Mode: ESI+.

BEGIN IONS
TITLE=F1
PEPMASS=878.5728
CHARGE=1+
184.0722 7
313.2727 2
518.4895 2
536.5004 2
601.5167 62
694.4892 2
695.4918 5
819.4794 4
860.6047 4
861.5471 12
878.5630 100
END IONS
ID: [M+NH4]+ of PI 36:3, C45H81O13P (rule-based lipid annotation). Retention time: 341 s.
Assigned peaks: 601.5167: C39H69O4+; 861.5471: C45H82O13P+ loss of NH3

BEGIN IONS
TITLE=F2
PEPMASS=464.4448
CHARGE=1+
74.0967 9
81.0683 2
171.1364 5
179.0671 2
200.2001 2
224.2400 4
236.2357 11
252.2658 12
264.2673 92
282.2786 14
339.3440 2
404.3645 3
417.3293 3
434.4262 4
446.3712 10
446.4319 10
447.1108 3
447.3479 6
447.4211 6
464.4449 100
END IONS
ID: Fragments are those of a ceramide. Mass fits Cer 18:1;O2/12:0, C30H59NO3, as [M+H-H2O]+. Retention time: 331 s.
Assigned peaks: 74.0967: C4H12N+; 171.1364: C10H19O2+; 236.2357: C16H30N+; 264.2673: C18H34N+; 282.2786: C18H36NO+; 446.4319: C30H56NO+ loss of H2O; 447.4211: C30H55O2+ loss of NH3; 464.4449: C30H58NO2+ (precursor)

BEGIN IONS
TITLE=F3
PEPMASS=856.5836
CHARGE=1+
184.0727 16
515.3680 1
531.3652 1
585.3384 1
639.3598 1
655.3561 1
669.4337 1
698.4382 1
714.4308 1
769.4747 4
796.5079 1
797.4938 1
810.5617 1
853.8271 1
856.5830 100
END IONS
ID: [M+H]+ of PC 42:9, C50H82NO8P (rule-based lipid annotation). Retention time: 363 s.
Assigned peaks: 184.0727: C5H15NO4P+; 769.4747: C45H70O8P+ loss of C5H13N; 856.5830: C50H83NO8P+ (precursor)

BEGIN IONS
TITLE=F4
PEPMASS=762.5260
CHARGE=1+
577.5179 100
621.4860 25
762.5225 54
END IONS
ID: Ion formula C40H77NO10P+; adduct and structure open. Class: Glycerophospholipids. Confidence 1.00. Retention time: 349 s.
Assigned peaks: 577.5179: C37H69O4+; 621.4860: C34H70O7P+; 762.5225: C40H77NO10P+ (precursor)

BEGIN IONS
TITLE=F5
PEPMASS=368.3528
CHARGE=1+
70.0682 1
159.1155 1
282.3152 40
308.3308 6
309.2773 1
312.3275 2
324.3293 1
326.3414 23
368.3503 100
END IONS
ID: Ion formula C23H46NO2+; adduct and structure open. Confidence 0.98. Retention time: 335 s.
Assigned peaks: 282.3152: C19H40N+ loss of C4H6O2; 308.3308: C21H42N+ loss of C2H4O2; 312.3275: C20H42NO+ loss of C3H4O; 326.3414: C21H44NO+ loss of C2H2O; 368.3503: C23H46NO2+ (precursor)

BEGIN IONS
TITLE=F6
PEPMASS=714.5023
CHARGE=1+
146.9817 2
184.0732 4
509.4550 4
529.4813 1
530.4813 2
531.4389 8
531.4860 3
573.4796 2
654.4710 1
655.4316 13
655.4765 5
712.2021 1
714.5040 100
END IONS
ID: Ion formula C37H74NNaO8P+; adduct and structure open. Class: Glycerophospholipids. Confidence 0.97. Retention time: 334 s.
Assigned peaks: 146.9817: C2H5NaO4P+; 529.4813: C32H65O5+; 655.4316: C34H65NaO8P+ loss of C3H9N; 714.5040: C37H74NNaO8P+ (precursor)

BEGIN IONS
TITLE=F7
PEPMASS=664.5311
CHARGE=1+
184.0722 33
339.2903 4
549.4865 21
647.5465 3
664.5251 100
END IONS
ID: Level 3: PC O-28:0 | C36H74NO7P | [M+H]+. Retention time: 348 s.
Assigned peaks: 184.0722: C5H15NO4P+; 339.2903: C21H39O3+; 549.4865: C35H65O4+; 664.5251: C36H75NO7P+ (precursor)

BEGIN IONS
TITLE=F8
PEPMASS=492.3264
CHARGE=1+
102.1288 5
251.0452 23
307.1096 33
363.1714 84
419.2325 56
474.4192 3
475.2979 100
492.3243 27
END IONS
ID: Ion C28H47NO4P+, likely [M+NH4]+ of C28H43O4P; structure open. Class: Organic phosphoric acids and derivatives. Confidence 0.94. Retention time: 343 s.
Possible structures for C28H43O4P [M+NH4]+ (probability): bis(2,4-ditert-butylphenyl) hydrogen phosphate, CC(C)(C)c1ccc(OP(=O)(O)Oc2ccc(C(C)(C)C)cc2C(C)(C)C)c(C(C)(C)C)c1: 0.43; none of these: 0.57
Assigned peaks: 251.0452: C12H12O4P+; 307.1096: C16H20O4P+; 363.1714: C20H28O4P+; 419.2325: C24H36O4P+ loss of C4H11N; 475.2979: C28H44O4P+ loss of NH3; 492.3243: C28H47NO4P+ (precursor)

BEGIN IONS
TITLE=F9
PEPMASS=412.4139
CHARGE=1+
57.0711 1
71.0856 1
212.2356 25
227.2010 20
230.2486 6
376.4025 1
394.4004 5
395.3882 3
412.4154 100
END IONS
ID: Ion C26H54NO2+, likely [M+H]+ of C26H53NO2; structure open. Class: Fatty Acyls. Confidence 0.98. Retention time: 348 s.
Possible structures for C26H53NO2 [M+H]+ (probability): CCCCCCCCCCCCNCCOC(=O)CCCCCCCCCCC (in silico): 0.14; none of these: 0.86
Assigned peaks: 212.2356: C14H30N+; 227.2010: C14H27O2+; 230.2486: C14H32NO+; 395.3882: C26H51O2+ loss of NH3; 412.4154: C26H54NO2+ (precursor)

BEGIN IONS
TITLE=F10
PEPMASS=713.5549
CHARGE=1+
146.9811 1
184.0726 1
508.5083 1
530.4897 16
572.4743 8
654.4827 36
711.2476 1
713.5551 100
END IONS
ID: Ion C38H79N2NaO6P+, likely [M+Na]+ of C38H79N2O6P; structure open. Class: Sphingolipids. Confidence 0.95. Retention time: 349 s.
Assigned peaks: 572.4743: C31H68NNaO4P+; 654.4827: C35H70NNaO6P+ loss of C3H9N; 713.5551: C38H79N2NaO6P+ (precursor)

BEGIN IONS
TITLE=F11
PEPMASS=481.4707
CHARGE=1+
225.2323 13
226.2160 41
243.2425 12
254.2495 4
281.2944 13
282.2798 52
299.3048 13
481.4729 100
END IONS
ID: Ion C30H61N2O2+, likely [M+H]+ of C30H60N2O2; structure open. Confidence 0.96. Retention time: 350 s.
Possible structures for C30H60N2O2 [M+H]+ (probability): CCCCCCCCCCCCCCCC(=O)NCCNC(=O)CCCCCCCCCCC (in silico): 0.18; none of these: 0.82
Assigned peaks: 225.2323: C14H29N2+; 226.2160: C14H28NO+; 243.2425: C14H31N2O+; 281.2944: C18H37N2+; 282.2798: C18H36NO+; 299.3048: C18H39N2O+; 481.4729: C30H61N2O2+ (precursor)

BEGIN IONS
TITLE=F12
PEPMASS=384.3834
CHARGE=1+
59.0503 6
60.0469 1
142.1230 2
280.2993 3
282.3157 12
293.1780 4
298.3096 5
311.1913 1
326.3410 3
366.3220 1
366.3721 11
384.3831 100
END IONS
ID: Ion formula C24H50NO2+; adduct and structure open. Confidence 0.99. Retention time: 335 s.
Assigned peaks: 59.0503: C3H7O+; 142.1230: C8H16NO+; 280.2993: C19H38N+; 282.3157: C19H40N+; 298.3096: C19H40NO+ loss of C5H10O; 326.3410: C21H44NO+ loss of C3H6O; 366.3721: C24H48NO+ loss of H2O; 384.3831: C24H50NO2+ (precursor)

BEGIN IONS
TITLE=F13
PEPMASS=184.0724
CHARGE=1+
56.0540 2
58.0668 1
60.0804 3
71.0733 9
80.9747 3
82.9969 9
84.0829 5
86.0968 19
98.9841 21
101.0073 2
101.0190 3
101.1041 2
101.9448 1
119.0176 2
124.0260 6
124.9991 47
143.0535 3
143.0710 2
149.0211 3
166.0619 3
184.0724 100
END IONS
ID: Ion formula C5H15NO4P+; adduct and structure open. Possibly formed in the source. Confidence 1.00. Retention time: 330 s.
Assigned peaks: 60.0804: C3H10N+; 80.9747: H2O3P+; 86.0968: C5H12N+ loss of H3PO4; 98.9841: H4O4P+ loss of C5H11N; 124.9991: C2H6O4P+ loss of C3H9N; 166.0619: C5H13NO3P+ loss of H2O; 184.0724: C5H15NO4P+ (precursor)

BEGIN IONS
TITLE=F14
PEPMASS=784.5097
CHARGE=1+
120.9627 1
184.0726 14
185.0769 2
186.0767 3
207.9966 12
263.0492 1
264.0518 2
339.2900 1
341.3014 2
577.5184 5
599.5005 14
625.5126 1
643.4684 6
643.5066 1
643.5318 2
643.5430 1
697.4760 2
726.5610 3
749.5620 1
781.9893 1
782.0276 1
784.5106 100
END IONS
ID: Ion formula C40H76NNaO10P+; adduct and structure open. Class: Glycerophospholipids. Another ion of the same compound would help confirm this. Confidence 0.98. Retention time: 349 s.
Assigned peaks: 207.9966: C3H8NNaO6P+; 339.2900: C21H39O3+; 643.5430: C38H76O5P+; 784.5106: C40H76NNaO10P+ (precursor)

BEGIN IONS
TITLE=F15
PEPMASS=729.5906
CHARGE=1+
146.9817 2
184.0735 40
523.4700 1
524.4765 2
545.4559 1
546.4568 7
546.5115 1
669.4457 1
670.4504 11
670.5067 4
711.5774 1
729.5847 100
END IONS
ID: [M+H]+ of SM 36:2;O2, C41H81N2O6P. Confidence 0.99. Retention time: 364 s.
Assigned peaks: 184.0735: C5H15NO4P+; 729.5847: C41H82N2O6P+ (precursor)

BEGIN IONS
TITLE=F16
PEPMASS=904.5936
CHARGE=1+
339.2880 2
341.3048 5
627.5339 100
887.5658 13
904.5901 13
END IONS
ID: Ion C47H87NO13P+, likely [M+NH4]+ of C47H83O13P; structure open. Class: Glycerophospholipids. Confidence 1.00. Retention time: 350 s.
Assigned peaks: 341.3048: C21H41O3+; 627.5339: C41H71O4+; 887.5658: C47H84O13P+ loss of NH3; 904.5901: C47H87NO13P+ (precursor)

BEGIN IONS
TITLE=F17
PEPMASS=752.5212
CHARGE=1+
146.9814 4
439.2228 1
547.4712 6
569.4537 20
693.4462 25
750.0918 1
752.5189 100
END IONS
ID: Ion C40H76NNaO8P+, likely [M+Na]+ of C40H76NO8P; structure open. Class: Glycerophospholipids. Confidence 0.98. Retention time: 340 s.
Assigned peaks: 146.9814: C2H5NaO4P+; 693.4462: C37H67NaO8P+ loss of C3H9N; 752.5189: C40H76NNaO8P+ (precursor)

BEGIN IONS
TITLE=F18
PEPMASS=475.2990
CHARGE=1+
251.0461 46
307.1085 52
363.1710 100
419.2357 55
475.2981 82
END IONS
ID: Ion C28H44O4P+, likely [M+H]+ of C28H43O4P; structure open. Class: Organic phosphoric acids and derivatives. Confidence 0.99. Retention time: 343 s.
Possible structures for C28H43O4P [M+H]+ (probability): bis(2,4-ditert-butylphenyl) hydrogen phosphate, CC(C)(C)c1ccc(OP(=O)(O)Oc2ccc(C(C)(C)C)cc2C(C)(C)C)c(C(C)(C)C)c1: 0.36; none of these: 0.64
Assigned peaks: 251.0461: C12H12O4P+; 307.1085: C16H20O4P+; 363.1710: C20H28O4P+; 419.2357: C24H36O4P+ loss of C4H8; 475.2981: C28H44O4P+ (precursor)

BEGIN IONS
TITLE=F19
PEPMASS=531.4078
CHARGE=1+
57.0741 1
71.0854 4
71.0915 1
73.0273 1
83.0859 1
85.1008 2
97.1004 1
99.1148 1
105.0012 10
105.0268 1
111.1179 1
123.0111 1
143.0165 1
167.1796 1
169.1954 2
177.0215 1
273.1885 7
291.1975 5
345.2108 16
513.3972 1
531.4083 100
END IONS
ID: [M+H]+ of C30H58O5S; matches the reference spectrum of CCCCCCCCCCCCOC(=O)CCSCCC(=O)OCCCCCCC(O)CCCCC. Chain, branch and double-bond positions are not determined. Compound class: Carboxylic acids and derivatives. Retention time: 348 s.
Assigned peaks: 71.0854: C5H11+; 73.0273: C3H5O2+; 83.0859: C6H11+; 85.1008: C6H13+; 97.1004: C7H13+; 105.0012: C3H5O2S+; 123.0111: C3H7O3S+; 167.1796: C12H23+; 169.1954: C12H25+; 177.0215: C6H9O4S+; 273.1885: C15H29O2S+; 291.1975: C15H31O3S+; 345.2108: C18H33O4S+; 513.3972: C30H57O4S+ loss of H2O; 531.4083: C30H59O5S+ (precursor)

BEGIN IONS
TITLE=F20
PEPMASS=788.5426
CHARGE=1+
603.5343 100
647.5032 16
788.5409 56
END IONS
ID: Level 3: PS 36:2 | C42H78NO10P | [M+H]+. Sum composition; the individual chains are not resolved. Retention time: 354 s.
Assigned peaks: 603.5343: C39H71O4+; 788.5409: C42H79NO10P+ (precursor)

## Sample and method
Source: Homo sapiens
Strain: Huh7 Lok cell line
Method: QTOF positive mode
Dose: 200 uM
Medium: delipidated serum DMEM
Material: cells
Genotype: GCKR P446L variant overexpression
Treatment: oleic acid
Time: 24 h
Data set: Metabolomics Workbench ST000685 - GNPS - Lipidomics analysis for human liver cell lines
